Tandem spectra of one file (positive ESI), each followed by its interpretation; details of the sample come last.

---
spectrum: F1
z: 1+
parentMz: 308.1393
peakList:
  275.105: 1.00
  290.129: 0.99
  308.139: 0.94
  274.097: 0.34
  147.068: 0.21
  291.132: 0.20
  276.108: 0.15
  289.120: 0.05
Likely formula C18H17N3O2 ([M+H]+, ion C18H18N3O2+). Estimated probability 0.73. Retention time: 335 s.
Fragment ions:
  274.097 C17H12N3O+ (loss of CH6O)
  290.129 C18H16N3O+ (loss of H2O)
  308.139 C18H18N3O2+ precursor

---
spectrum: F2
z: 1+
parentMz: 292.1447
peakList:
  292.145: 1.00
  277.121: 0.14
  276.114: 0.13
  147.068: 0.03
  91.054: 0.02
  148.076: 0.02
Likely formula C18H17N3O ([M+H]+, ion C18H18N3O+). Estimated probability 0.94. Retention time: 354 s.
Fragment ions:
  91.054 C7H7+
  148.076 C9H10NO+ (loss of C9H8N2)
  276.114 C17H14N3O+ (loss of CH4)
  292.145 C18H18N3O+ precursor

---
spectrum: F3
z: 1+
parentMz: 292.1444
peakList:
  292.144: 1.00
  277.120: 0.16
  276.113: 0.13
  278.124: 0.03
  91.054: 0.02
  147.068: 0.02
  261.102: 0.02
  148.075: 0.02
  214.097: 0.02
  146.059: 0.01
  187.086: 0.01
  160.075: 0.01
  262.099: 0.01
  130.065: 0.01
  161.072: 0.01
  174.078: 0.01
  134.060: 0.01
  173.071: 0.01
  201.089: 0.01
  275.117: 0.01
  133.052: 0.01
Likely formula C18H17N3O ([M+H]+, ion C18H18N3O+). Estimated probability 0.84. Retention time: 355 s.
Fragment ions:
  91.054 C7H7+
  130.065 C9H8N+ (loss of C9H10N2O)
  134.060 C8H8NO+ (loss of C10H10N2)
  146.059 C9H8NO+ (loss of C9H10N2)
  148.075 C9H10NO+ (loss of C9H8N2)
  160.075 C10H10NO+ (loss of C8H8N2)
  173.071 C10H9N2O+ (loss of C8H9N)
  187.086 C11H11N2O+ (loss of C7H7N)
  214.097 C12H12N3O+ (loss of C6H6)
  261.102 C17H13N2O+ (loss of CH5N)
  262.099 C16H12N3O+ (loss of C2H6)
  275.117 C18H15N2O+ (loss of NH3)
  276.113 C17H14N3O+ (loss of CH4)
  292.144 C18H18N3O+ precursor

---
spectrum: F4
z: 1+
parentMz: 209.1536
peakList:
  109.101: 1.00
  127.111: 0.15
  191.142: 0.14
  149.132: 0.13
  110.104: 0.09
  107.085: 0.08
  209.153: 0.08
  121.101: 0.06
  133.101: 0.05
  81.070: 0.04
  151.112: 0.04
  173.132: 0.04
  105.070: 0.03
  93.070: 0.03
Composition C13H21O2+; not identified further. Estimated probability 0.99. Retention time: 381 s.
Fragment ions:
  81.070 C6H9+ (loss of C7H12O2)
  107.085 C8H11+ (loss of C5H10O2)
  109.101 C8H13+ (loss of C5H8O2)
  121.101 C9H13+ (loss of C4H8O2)
  127.111 C8H15O+ (loss of C5H6O)
  133.101 C10H13+ (loss of C3H8O2)
  149.132 C11H17+ (loss of C2H4O2)
  151.112 C10H15O+ (loss of C3H6O)
  191.142 C13H19O+ (loss of H2O)
  209.153 C13H21O2+ precursor

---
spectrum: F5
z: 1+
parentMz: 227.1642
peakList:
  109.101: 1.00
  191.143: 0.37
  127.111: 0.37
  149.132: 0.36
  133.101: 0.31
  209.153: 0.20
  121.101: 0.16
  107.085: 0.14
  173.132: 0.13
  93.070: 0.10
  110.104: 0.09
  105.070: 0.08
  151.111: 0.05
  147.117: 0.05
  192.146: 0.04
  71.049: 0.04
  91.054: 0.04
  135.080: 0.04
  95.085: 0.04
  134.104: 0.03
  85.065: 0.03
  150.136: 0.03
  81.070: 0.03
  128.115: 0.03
Likely formula C13H22O3 ([M+H]+, ion C13H23O3+). Estimated probability 0.91. Retention time: 381 s.
Fragment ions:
  71.049 C4H7O+ (loss of C9H16O2)
  91.054 C7H7+ (loss of C6H16O3)
  93.070 C7H9+ (loss of C6H14O3)
  105.070 C8H9+ (loss of C5H14O3)
  107.085 C8H11+ (loss of C5H12O3)
  109.101 C8H13+ (loss of C5H10O3)
  121.101 C9H13+ (loss of C4H10O3)
  127.111 C8H15O+ (loss of C5H8O2)
  133.101 C10H13+ (loss of C3H10O3)
  147.117 C11H15+ (loss of C2H8O3)
  149.132 C11H17+ (loss of C2H6O3)
  151.111 C10H15O+ (loss of C3H8O2)
  173.132 C13H17+ (loss of 3 H2O)
  191.143 C13H19O+ (loss of 2 H2O)
  209.153 C13H21O2+ (loss of H2O)

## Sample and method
Sample origin: Dictyonella (sponge)
Method: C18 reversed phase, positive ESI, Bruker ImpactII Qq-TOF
Setting: Solomon Islands
Extract: dichloromethane-methanol (1:1)
Material: frozen sponge tissue
Project: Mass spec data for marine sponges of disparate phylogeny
Tags: Marine sponge, Natural products
